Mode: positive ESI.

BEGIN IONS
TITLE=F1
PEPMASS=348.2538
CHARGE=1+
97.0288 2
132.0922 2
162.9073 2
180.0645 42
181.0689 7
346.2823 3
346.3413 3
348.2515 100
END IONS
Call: Ion formula C21H34NO3+; adduct and structure open. tR 461 s.
Peak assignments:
348.2515 precursor
180.0645 C9H10NO3+
97.0288 C5H5O2+

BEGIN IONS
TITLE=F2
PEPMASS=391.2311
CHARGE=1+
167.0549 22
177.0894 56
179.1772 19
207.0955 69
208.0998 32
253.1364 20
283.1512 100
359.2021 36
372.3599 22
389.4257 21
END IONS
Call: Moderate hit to Hexa(methoxymethyl)melamine, COCN(COC)c1nc(N(COC)COC)nc(N(COC)COC)n1; C15H30N6O6 as [M+H]+. The formula is firmer than the structure. Belongs to Organic nitrogen compounds > Organonitrogen compounds. tR 570 s.
Peak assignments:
359.2021 C14H27N6O5+ (loss of CH4O)
283.1512 C13H21N3O4+•

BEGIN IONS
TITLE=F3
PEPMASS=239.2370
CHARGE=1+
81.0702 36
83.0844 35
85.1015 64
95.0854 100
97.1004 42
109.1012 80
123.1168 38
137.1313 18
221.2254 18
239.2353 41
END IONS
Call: Ion formula C16H31O+; adduct and structure open. Class: Fatty Acyls. May be an in-source fragment. tR 451 s.
Peak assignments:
239.2353 precursor
221.2254 C16H29+ (loss of H2O)
137.1313 C10H17+
123.1168 C9H15+
109.1012 C8H13+
97.1004 C7H13+
95.0854 C7H11+
85.1015 C6H13+
83.0844 C6H11+
81.0702 C6H9+

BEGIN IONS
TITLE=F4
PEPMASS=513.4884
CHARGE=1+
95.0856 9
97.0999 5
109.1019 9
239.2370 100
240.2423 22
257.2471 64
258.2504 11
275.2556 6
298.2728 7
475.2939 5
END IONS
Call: Ion formula C32H65O4+; adduct and structure open. Class: Fatty Acyls. tR 453 s.
Peak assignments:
257.2471 C16H33O2+
239.2370 C16H31O+
109.1019 C8H13+
95.0856 C7H11+

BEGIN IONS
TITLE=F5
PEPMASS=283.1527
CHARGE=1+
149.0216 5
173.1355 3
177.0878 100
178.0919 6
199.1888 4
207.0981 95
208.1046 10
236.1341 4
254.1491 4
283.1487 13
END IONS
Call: Ion formula C11H19N6O3+; adduct and structure open. May be an in-source fragment. tR 234 s.
Peak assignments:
283.1487 precursor
207.0981 C8H11N6O+ (loss of C3H8O2)
177.0878 C7H9N6+

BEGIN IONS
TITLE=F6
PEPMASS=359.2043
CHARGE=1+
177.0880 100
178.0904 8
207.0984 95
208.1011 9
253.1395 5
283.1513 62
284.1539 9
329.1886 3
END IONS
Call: Ion formula C14H27N6O5+; adduct and structure open. Class: Organonitrogen compounds. tR 236 s.
Peak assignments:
283.1513 C11H19N6O3+ (loss of C3H8O2)
253.1395 C10H17N6O2+
207.0984 C7H15N2O5+
Structure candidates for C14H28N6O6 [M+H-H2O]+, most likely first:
COCN(CO)c1nc(N(COC)COC)nc(N(COC)COC)n1, p=0.30
none of these, p=0.70

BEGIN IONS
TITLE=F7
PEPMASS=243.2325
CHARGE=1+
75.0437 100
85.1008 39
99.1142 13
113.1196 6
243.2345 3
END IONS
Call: Ion formula C15H31O2+; adduct and structure open. tR 473 s.
Peak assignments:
243.2345 precursor
85.1008 C6H13+
75.0437 C3H7O2+
Structure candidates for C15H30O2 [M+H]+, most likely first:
Dodecyl propionate, CCCCCCCCCCCCOC(=O)CC, p=0.29
none of these, p=0.71

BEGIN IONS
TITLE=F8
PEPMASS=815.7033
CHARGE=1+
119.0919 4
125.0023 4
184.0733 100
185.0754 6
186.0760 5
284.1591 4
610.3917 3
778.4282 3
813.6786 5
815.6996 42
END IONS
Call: sphingomyelin; SM 42:1;O2; C47H95N2O6P; [M+H]+. tR 422 s.
Peak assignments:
815.6996 precursor
184.0733 C5H15NO4P+

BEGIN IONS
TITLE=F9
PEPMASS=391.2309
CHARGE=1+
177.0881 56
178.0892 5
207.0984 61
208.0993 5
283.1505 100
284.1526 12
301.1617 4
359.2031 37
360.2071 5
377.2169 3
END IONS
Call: Level 2: Hexa(methoxymethyl)melamine | C15H30N6O6 | [M+H]+ | COCN(COC)c1nc(N(COC)COC)nc(N(COC)COC)n1. Belongs to Organic nitrogen compounds / Organonitrogen compounds. tR 237 s.
Peak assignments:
359.2031 C14H27N6O5+ (loss of CH4O)
301.1617 C11H21N6O4+ (loss of C4H10O2)
283.1505 C13H21N3O4+•

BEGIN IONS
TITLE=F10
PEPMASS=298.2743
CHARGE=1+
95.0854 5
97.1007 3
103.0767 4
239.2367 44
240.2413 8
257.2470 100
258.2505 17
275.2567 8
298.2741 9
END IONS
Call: Ion formula C18H36NO2+; adduct and structure open. tR 452 s.
Peak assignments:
298.2741 precursor
257.2470 C16H33O2+ (loss of C2H3N)
239.2367 C16H31O+ (loss of C2H5NO)
95.0854 C7H11+

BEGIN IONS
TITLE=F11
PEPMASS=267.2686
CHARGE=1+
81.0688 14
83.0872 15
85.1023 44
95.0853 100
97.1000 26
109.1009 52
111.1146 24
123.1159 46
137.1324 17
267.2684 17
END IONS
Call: Ion formula C18H35O+; adduct and structure open. tR 486 s.
Peak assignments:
267.2684 precursor
137.1324 C10H17+
123.1159 C9H15+
109.1009 C8H13+
97.1000 C7H13+
95.0853 C7H11+
81.0688 C6H9+
Structure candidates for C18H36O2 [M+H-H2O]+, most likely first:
stearic acid, CCCCCCCCCCCCCCCCCC(=O)O, p=0.10
none of these, p=0.90

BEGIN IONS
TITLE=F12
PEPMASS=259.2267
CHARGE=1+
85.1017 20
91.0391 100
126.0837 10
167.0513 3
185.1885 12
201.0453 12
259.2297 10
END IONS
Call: Likely formula C15H30O3 ([M+H]+, ion C15H31O3+). tR 403 s.
Peak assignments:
91.0391 C3H7O3+
85.1017 C6H13+
Structure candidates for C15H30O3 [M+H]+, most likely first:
dodecyl 2-hydroxypropanoate, CCCCCCCCCCCCOC(=O)C(C)O, p=0.49
dodecyl 3-hydroxypropanoate, CCCCCCCCCCCCOC(=O)CCO, p=0.07
dodecyl ethyl carbonate, CCCCCCCCCCCCOC(=O)OCC, p=0.03
none of these, p=0.41

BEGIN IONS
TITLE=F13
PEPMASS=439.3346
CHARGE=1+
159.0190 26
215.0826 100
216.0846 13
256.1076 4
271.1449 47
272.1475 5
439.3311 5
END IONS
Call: Likely formula C26H47O3P ([M+H]+, ion C26H48O3P+). Class: Benzene and substituted derivatives. tR 527 s.
Peak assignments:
439.3311 precursor
271.1449 C14H24O3P+
215.0826 C10H16O3P+
Structure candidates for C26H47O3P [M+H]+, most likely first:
(2,4-ditert-butylphenyl) dodecyl hydrogen phosphite, CCCCCCCCCCCCOP(O)Oc1ccc(C(C)(C)C)cc1C(C)(C)C, p=0.46
[dodecoxy(octoxy)phosphoryl]benzene, CCCCCCCCCCCCOP(=O)(OCCCCCCCC)c1ccccc1, p=0.04
none of these, p=0.50

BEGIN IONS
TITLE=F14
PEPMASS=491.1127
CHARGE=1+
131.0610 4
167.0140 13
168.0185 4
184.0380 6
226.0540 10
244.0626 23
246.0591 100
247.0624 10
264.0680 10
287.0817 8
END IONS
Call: Ion formula C20H25F2N2O6S2+; adduct and structure open. Class: Benzene and substituted derivatives. tR 214 s.

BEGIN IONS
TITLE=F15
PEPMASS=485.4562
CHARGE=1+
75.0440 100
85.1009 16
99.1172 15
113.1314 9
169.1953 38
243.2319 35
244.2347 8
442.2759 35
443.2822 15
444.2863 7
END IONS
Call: Ion formula C30H61O4+; adduct and structure open. tR 471 s.
Peak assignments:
243.2319 C15H31O2+
169.1953 C12H25+
113.1314 C8H17+
99.1172 C7H15+
85.1009 C6H13+
75.0440 C3H7O2+
Structure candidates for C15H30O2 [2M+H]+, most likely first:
Dodecyl propionate, CCCCCCCCCCCCOC(=O)CC, p=0.23
2,5,7,7-tetramethyloctyl propanoate, CCC(=O)OCC(C)CCC(C)CC(C)(C)C, p=0.06
CCCCCC(CCCCC)COC(=O)CC (in silico), p=0.03
2-butyloctyl propanoate, CCCCCCC(CCCC)COC(=O)CC (in silico), p=0.03
none of these, p=0.65

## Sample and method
Source: Homo sapiens
MS platform: maXis
Study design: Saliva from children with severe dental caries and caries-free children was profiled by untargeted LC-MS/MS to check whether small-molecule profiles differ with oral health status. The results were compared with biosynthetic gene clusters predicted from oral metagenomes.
Material: saliva
Extract: methanol-water (4:1)
Clinical group: severe dental caries
Dentition stage: Mixed
Method: C18 reverse phase, ESI positive, maXis
Study: Children Saliva
